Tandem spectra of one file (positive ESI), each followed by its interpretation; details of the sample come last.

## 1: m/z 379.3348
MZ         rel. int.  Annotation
379.3339   23         C28H43+ (precursor)
253.1941   11         C19H25+
159.1164   20         C12H15+
157.1009   8          C12H13+
145.1008   18         C11H13+
133.1009   7          C10H13+
125.1322   15         C9H17+
109.1009   7          C8H13+
107.0852   7          C8H11+
95.0853    10         C7H11+
83.0853    30         C6H11+
81.0697    13         C6H9+
69.0698    100        C5H9+
57.0700    20         C4H9+
Best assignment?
The ion is C28H43+. Class: Steroids and steroid derivatives. Confidence 1.00. Eluted at 10.1 min.
Chance of each structure: Ergosterol, CC(C)C(C)C=CC(C)C1CCC2C3=CC=C4CC(O)CCC4(C)C3CCC21C as [M+H-H2O]+ (0.26); CC(C)C(C)C=CC(C)C1CCC2C3C(O)C=C4CC(O)CCC4(C)C3CCC12C as [M+H-2H2O]+ (0.08); CC1=C(C=CC2=CCCC3(C)C2CCC3C(C)C=CC(C)C(C)C)CC(O)CC1 as [M+H-H2O]+ (0.04); ergosta-7,22-diene-3beta,6beta-diol, CC(C)C(C)C=CC(C)C1CCC2C3=CC(O)C4CC(O)CCC4(C)C3CCC21C as [M+H-2H2O]+ (0.03); not listed (0.59)

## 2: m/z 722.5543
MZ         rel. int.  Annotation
533.4188   59         C33H57O5+
493.3876   67         C30H53O5+
423.2726   74         C24H39O6+
306.2782   45         C20H36NO+
173.1169   25         C9H17O3+
163.0385   100        C9H7O3+
149.1322   30         C11H17+
145.0968   29
109.1010   89         C8H13+
95.0853    27         C7H11+
93.0697    26         C7H9+
83.0853    25         C6H11+
81.0697    46         C6H9+
67.0542    64         C5H7+
Which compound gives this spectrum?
The ion is C42H76NO8+. Class: Glycerolipids. Confidence 0.93. Eluted at 10.2 min.

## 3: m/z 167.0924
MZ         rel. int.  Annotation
167.0922   12         C7H11N4O+ (precursor)
150.1020   6
126.0856   3
125.0819   100        C5H9N4+
124.0867   17         C6H10N3+
109.0758   6          C6H9N2+
83.0602    4
Best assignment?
Likely formula C7H10N4O ([M+H]+, ion C7H11N4O+). Class: Organonitrogen compounds. Confidence 0.95. Eluted at 10.2 min.
Chance of each structure for C7H10N4O [M+H]+: CC(=O)Nc1nc(C)nc(C)n1 (in silico) (0.06); CC(=O)Nc1nnc(C)c(C)n1 (in silico) (0.05); N-[6-(methylamino)pyrimidin-4-yl]acetamide, CNc1cc(NC(C)=O)ncn1 (0.04); not listed (0.85)

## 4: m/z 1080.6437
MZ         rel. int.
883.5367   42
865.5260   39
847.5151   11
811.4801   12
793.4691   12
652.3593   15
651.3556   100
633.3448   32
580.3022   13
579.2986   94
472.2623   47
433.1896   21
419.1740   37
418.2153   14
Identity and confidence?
No confident match or formula. Eluted at 10.3 min.

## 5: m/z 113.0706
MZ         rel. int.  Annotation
113.0707   8          C5H9N2O+ (precursor)
96.0805    7
95.0602    4          C5H7N2+
84.0634    3
83.0602    100        C4H7N2+
71.0602    3
70.0650    7          C4H8N+
69.0334    12         C4H5O+
54.0341    11         C3H4N+
Annotation?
The ion is C5H9N2O+. Confidence 1.00. Eluted at 10.3 min.

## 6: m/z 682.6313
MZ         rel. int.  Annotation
665.6232   8
664.6209   33         C42H82NO4+
300.2885   16         C18H38NO2+
282.2783   47         C18H36NO+
265.2498   7
264.2680   24         C18H34N+
228.1583   9          C12H22NO3+
210.1483   18         C12H20NO2+
120.0884   26
119.0852   100        C9H11+
100.1117   8          C6H14N+
95.0853    7          C7H11+
81.0696    7          C6H9+
60.0445    42         C2H6NO+
What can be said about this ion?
Likely formula C42H83NO5 ([M+H]+, ion C42H84NO5+). Class: Sphingolipids. Confidence 0.93. Eluted at 10.4 min.

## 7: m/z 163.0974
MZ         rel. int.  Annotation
163.0974   95         C8H11N4+ (precursor)
140.0815   24
136.0866   30         C7H10N3+
123.0789   55         C6H9N3+•
123.0550   4
123.0436   3
122.0710   100        C6H8N3+
121.0756   4          C7H9N2+
121.0639   9
120.0552   4          C6H6N3+
95.0601    12         C5H7N2+
82.0523    63
81.0445    60         C4H5N2+
54.0340    44         C3H4N+
Best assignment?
The ion is C8H11N4+. Confidence 1.00. Eluted at 10.4 min.

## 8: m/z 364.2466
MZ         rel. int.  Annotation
364.2492   77         C21H34NO4+ (precursor)
329.2082   17
328.2264   15         C21H30NO2+
212.1281   10         C11H18NO3+
200.0912   94         C9H14NO4+
198.1118   12         C10H16NO3+
163.1475   40         C12H19+
156.1015   100        C8H14NO2+
135.1167   16         C10H15+
133.1008   11         C10H13+
107.0854   14         C8H11+
95.0852    15         C7H11+
93.0696    14         C7H9+
81.0698    10         C6H9+
Which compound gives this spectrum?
The ion is C21H34NO4+. Confidence 0.95. Eluted at 10.4 min.

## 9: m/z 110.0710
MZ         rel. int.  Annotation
110.0710   100        C5H8N3+ (precursor)
96.0678    1
94.0648    2
93.0446    2          C5H5N2+
84.0805    1
83.0601    4          C4H7N2+
82.0649    2
81.0445    1          C4H5N2+
70.0650    10         C4H8N+
69.0446    16         C3H5N2+
68.0494    8          C4H6N+
67.0541    1
56.0496    2          C3H6N+
What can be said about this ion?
The ion is C5H8N3+. Confidence 1.00. Eluted at 10.4 min.

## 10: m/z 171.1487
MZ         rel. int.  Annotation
171.1486   100        C9H19N2O+ (precursor)
100.1118   11         C6H14N+
89.0707    70         C3H9N2O+
83.0853    10         C6H11+
72.0443    38         C3H6NO+
55.0544    3
Which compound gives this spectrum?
Likely formula C9H18N2O ([M+H]+, ion C9H19N2O+). Confidence 0.89. Eluted at 10.4 min.
Chance of each structure for C9H18N2O [M+H]+: 3-Cyclohexyl-1,1-dimethylurea, CN(C)C(=O)NC1CCCCC1 (0.28); not listed (0.72)

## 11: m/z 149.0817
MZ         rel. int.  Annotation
149.0815   52         C7H9N4+ (precursor)
140.0819   6
122.0709   15         C6H8N3+
109.0761   5          C6H9N2+
108.0680   12         C6H8N2+•
108.0562   5          C5H6N3+
107.0601   12         C6H7N2+
81.0446    4          C4H5N2+
68.0493    3
67.0290    100        C3H3N2+
66.0338    4          C4H4N+
What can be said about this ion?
The ion is C7H9N4+. Confidence 1.00. Eluted at 10.4 min.

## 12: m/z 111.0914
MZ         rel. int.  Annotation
111.0913   100        C6H11N2+ (precursor)
96.0678    1
95.0600    3          C5H7N2+
94.0649    4          C6H8N+
85.0758    2          C4H9N2+
84.0806    2          C5H10N+
83.0602    3          C4H7N2+
82.0649    1          C5H8N+
71.0728    1
71.0602    7          C3H7N2+
70.0650    21         C4H8N+
69.0446    8          C3H5N2+
68.0494    8          C4H6N+
56.0496    1          C3H6N+
Best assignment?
The ion is C6H11N2+. Confidence 1.00. Eluted at 10.4 min.

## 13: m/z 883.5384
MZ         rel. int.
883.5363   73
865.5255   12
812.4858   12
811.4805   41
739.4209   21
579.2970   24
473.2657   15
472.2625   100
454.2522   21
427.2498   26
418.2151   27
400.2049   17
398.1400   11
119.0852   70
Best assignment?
No confident match or formula. Eluted at 10.5 min.

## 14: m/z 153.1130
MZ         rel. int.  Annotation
153.1130   87         C7H13N4+ (precursor)
136.0866   44         C7H10N3+
112.0867   100        C5H10N3+
112.0176   53
111.0913   40         C6H11N2+
111.0799   31
111.0200   31
110.0711   34         C5H8N3+
110.0599   16
109.0758   15         C6H9N2+
95.0602    27         C5H7N2+
89.0017    16
85.0759    20         C4H9N2+
70.0651    23         C4H8N+
What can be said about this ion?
The ion is C7H13N4+. Confidence 0.97. Eluted at 10.5 min.

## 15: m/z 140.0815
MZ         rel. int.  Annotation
140.0814   87         C6H10N3O+ (precursor)
123.0912   5
122.0709   59         C6H8N3+
116.9715   4
99.0915    5
99.0550    28         C4H7N2O+
98.0961    5
98.0711    100        C4H8N3+
97.0758    8          C5H9N2+
95.0603    5          C5H7N2+
58.0653    4
58.0289    21         C2H4NO+
57.0449    5          C2H5N2+
56.0496    5          C3H6N+
Best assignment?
The ion is C6H10N3O+. Confidence 0.99. Eluted at 10.5 min.

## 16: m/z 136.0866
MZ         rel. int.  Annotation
136.0865   100        C7H10N3+ (precursor)
134.0707   4
127.0387   8
119.0602   3          C7H7N2+
110.0711   4          C5H8N3+
109.0757   25         C6H9N2+
108.0442   2
96.0680    18
96.0553    6          C4H6N3+
95.0601    22         C5H7N2+
94.0524    3          C5H6N2+•
93.0446    4          C5H5N2+
68.0494    9          C4H6N+
54.0341    3          C3H4N+
Best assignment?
The ion is C7H10N3+. Confidence 1.00. Eluted at 10.5 min.

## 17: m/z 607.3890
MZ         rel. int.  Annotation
607.3826   11         C38H56O4P+ (precursor)
552.3309   10
551.3272   47         C34H48O4P+
496.2680   18
495.2643   100        C30H40O4P+
481.3002   7
453.3056   7
440.2048   11
439.2017   79         C26H32O4P+
384.1425   6
383.1393   56         C22H24O4P+
327.0768   34         C18H16O4P+
194.1170   10
57.0700    15         C4H9+
Best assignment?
Likely formula C38H55O4P ([M+H]+, ion C38H56O4P+). Class: Organic phosphoric acids and derivatives. Confidence 0.95. Eluted at 10.5 min.
Chance of each structure for C38H55O4P [M+H]+: CC(C)(C)c1ccc(OP(=O)(Oc2ccc(C(C)(C)C)cc2C(C)(C)C)Oc2ccc(C(C)(C)C)cc2C(C)(C)C)cc1 (in silico) (0.15); (2-tert-butylphenyl) bis(2,4-ditert-butylphenyl) phosphate, CC(C)(C)c1ccc(OP(=O)(Oc2ccccc2C(C)(C)C)Oc2ccc(C(C)(C)C)cc2C(C)(C)C)c(C(C)(C)C)c1 (0.14); not listed (0.71)

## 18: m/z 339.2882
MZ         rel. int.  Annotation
339.2878   100        C21H39O3+ (precursor)
309.1837   47
196.1328   63
182.1172   36
171.1166   49         C13H15+
145.1009   66         C11H13+
109.1009   36         C8H13+
97.1009    51         C7H13+
95.0853    66         C7H11+
83.0852    53         C6H11+
81.0697    60         C6H9+
69.0698    71         C5H9+
57.0700    35         C4H9+
55.0544    33         C4H7+
Annotation?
The ion is C21H39O3+. Confidence 0.94. Eluted at 10.6 min.

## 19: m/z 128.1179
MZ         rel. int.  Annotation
128.1178   21         C6H14N3+ (precursor)
112.0948   5
111.0914   100        C6H11N2+
85.0758    7          C4H9N2+
84.0807    3
70.0651    23         C4H8N+
59.0605    7          C2H7N2+
Which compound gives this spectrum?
The ion is C6H14N3+. Confidence 1.00. Eluted at 10.6 min.
Chance of each structure for C6H13N3 [M+H]+: 2-(2-methyl-4,5-dihydroimidazol-1-yl)ethanamine, CC1=NCCN1CCN (0.10); not listed (0.90)

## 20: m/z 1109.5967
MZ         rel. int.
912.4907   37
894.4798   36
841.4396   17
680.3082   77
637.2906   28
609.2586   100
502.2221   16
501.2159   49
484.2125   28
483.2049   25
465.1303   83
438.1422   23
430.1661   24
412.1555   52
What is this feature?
No confident match or formula. Eluted at 10.7 min.

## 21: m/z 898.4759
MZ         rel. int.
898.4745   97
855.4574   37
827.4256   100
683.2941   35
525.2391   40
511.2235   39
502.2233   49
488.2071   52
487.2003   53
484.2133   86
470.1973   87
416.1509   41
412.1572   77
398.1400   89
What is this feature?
No confident match or formula. Eluted at 10.7 min.

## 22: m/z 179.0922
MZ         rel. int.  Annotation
179.0925   28         C8H11N4O+ (precursor)
161.0596   8
138.1022   10
137.0819   100        C6H9N4+
136.0864   11         C7H10N3+
133.0645   9
120.0439   16         C7H6NO+
119.0488   21
110.0710   9          C5H8N3+
97.0394    20         C4H5N2O+
96.0555    9          C4H6N3+
95.0601    19         C5H7N2+
58.0653    10         C3H8N+
56.0132    19         C2H2NO+
Best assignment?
Tentative composition C8H11N4O+. Confidence 0.81. Eluted at 10.7 min.

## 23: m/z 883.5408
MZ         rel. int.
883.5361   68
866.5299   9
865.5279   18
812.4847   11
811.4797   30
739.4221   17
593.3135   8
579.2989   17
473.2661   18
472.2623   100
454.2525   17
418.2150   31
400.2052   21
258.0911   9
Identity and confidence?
Unknown. Eluted at 10.7 min.

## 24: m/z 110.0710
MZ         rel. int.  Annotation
110.0710   100        C5H8N3+ (precursor)
96.0677    1
94.0647    2
93.0443    3          C5H5N2+
84.0806    1
83.0601    5          C4H7N2+
82.0648    2
81.0445    1          C4H5N2+
70.0650    10         C4H8N+
69.0446    18         C3H5N2+
68.0494    7          C4H6N+
67.0541    1
56.0496    1          C3H6N+
Annotation?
The ion is C5H8N3+. Confidence 1.00. Eluted at 10.8 min.

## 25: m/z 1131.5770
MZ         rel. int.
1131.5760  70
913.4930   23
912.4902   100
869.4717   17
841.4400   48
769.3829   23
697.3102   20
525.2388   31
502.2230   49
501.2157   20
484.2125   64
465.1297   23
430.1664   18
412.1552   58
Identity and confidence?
Unknown. Eluted at 10.8 min.

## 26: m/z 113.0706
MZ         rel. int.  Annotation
113.0706   8          C5H9N2O+ (precursor)
97.0758    4
96.0805    8
95.0601    4          C5H7N2+
84.0634    4
83.0601    100        C4H7N2+
72.0806    3
71.0602    4
70.0650    10         C4H8N+
69.0334    12         C4H5O+
54.0340    13         C3H4N+
Identity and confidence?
The ion is C5H9N2O+. Confidence 1.00. Eluted at 10.8 min.

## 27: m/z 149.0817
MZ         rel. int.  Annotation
149.0817   46         C7H9N4+ (precursor)
140.0811   6
122.0709   14         C6H8N3+
109.0759   6          C6H9N2+
108.0680   12         C6H8N2+•
108.0562   4          C5H6N3+
107.0600   12         C6H7N2+
67.0290    100        C3H3N2+
66.0339    4          C4H4N+
What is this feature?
The ion is C7H9N4+. Confidence 1.00. Eluted at 10.8 min.

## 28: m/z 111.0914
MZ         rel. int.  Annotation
111.0914   100        C6H11N2+ (precursor)
96.0678    1
95.0601    3          C5H7N2+
94.0649    5          C6H8N+
93.0445    1
85.0758    3          C4H9N2+
84.0805    2          C5H10N+
83.0601    4          C4H7N2+
71.0603    7          C3H7N2+
70.0650    20         C4H8N+
69.0446    8          C3H5N2+
68.0494    7          C4H6N+
58.0653    1          C3H8N+
56.0496    2          C3H6N+
Identity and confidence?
The ion is C6H11N2+. Confidence 1.00. Eluted at 10.8 min.

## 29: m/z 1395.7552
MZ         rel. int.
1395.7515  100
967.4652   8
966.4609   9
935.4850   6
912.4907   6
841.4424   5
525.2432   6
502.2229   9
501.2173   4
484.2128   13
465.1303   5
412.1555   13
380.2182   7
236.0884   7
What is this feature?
Not annotated. Eluted at 10.9 min.

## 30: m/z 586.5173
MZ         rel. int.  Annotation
324.2884   10         C20H38NO2+
307.2834   9
306.2781   100        C20H36NO+
130.1587   6          C8H20N+
109.1009   3
98.0597    3
95.0853    5          C7H11+
81.0697    6          C6H9+
67.0542    3
62.0601    44         C2H8NO+
Identity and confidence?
Likely formula C38H67NO3 ([M+H]+, ion C38H68NO3+). Class: Fatty Acyls. Confidence 0.92. Eluted at 10.9 min.
Chance of each structure for C38H67NO3 [M+H]+: CCCCCC=CCC=CCCCCCCCC(=O)NCCOC(=O)CCCCCCCC=CCC=CCCCCC (in silico) (0.17); CCCCCC=CCC=CCCCCCCCC(=O)N(CCO)C(=O)CCCCCCCC=CCC=CCCCCC (0.14); not listed (0.69)

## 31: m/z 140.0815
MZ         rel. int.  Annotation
140.0815   82         C6H10N3O+ (precursor)
123.0914   7
122.0710   52         C6H8N3+
116.9717   6
99.0915    5
99.0551    25         C4H7N2O+
98.0959    6
98.0711    100        C4H8N3+
97.0758    8          C5H9N2+
95.0601    5          C5H7N2+
71.0603    5          C3H7N2+
58.0653    5          C3H8N+
58.0289    17         C2H4NO+
56.0497    5          C3H6N+
Which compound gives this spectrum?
The ion is C6H10N3O+. Confidence 0.99. Eluted at 10.9 min.

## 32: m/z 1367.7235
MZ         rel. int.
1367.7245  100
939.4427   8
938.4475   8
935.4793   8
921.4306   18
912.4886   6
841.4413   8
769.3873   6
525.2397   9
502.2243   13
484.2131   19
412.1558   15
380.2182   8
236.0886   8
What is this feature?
Unassigned. Eluted at 10.9 min.

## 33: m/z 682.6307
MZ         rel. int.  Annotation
664.6227   36         C42H82NO4+
646.6079   10
298.2733   21         C18H36NO2+
280.2626   50         C18H34NO+
262.2522   62         C18H32N+
210.1487   10         C12H20NO2+
121.1007   10         C9H13+
119.0851   10         C9H11+
109.1008   10         C8H13+
95.0852    20         C7H11+
83.0852    12         C6H11+
81.0697    20         C6H9+
67.0541    11         C5H7+
60.0445    100        C2H6NO+
Annotation?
Likely formula C42H83NO5 ([M+H]+, ion C42H84NO5+). Confidence 0.99. Eluted at 10.9 min.

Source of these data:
Source: Alternaria
MS platform: Q Exactive
Extract: ethyl acetate
Method: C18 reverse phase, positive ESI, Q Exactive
Time: 3 weeks
Material: fungal culture extract
Study: Chemical and Genetic Fungal Diversity
Tags: LCMS, ALTERNARIA
Accession: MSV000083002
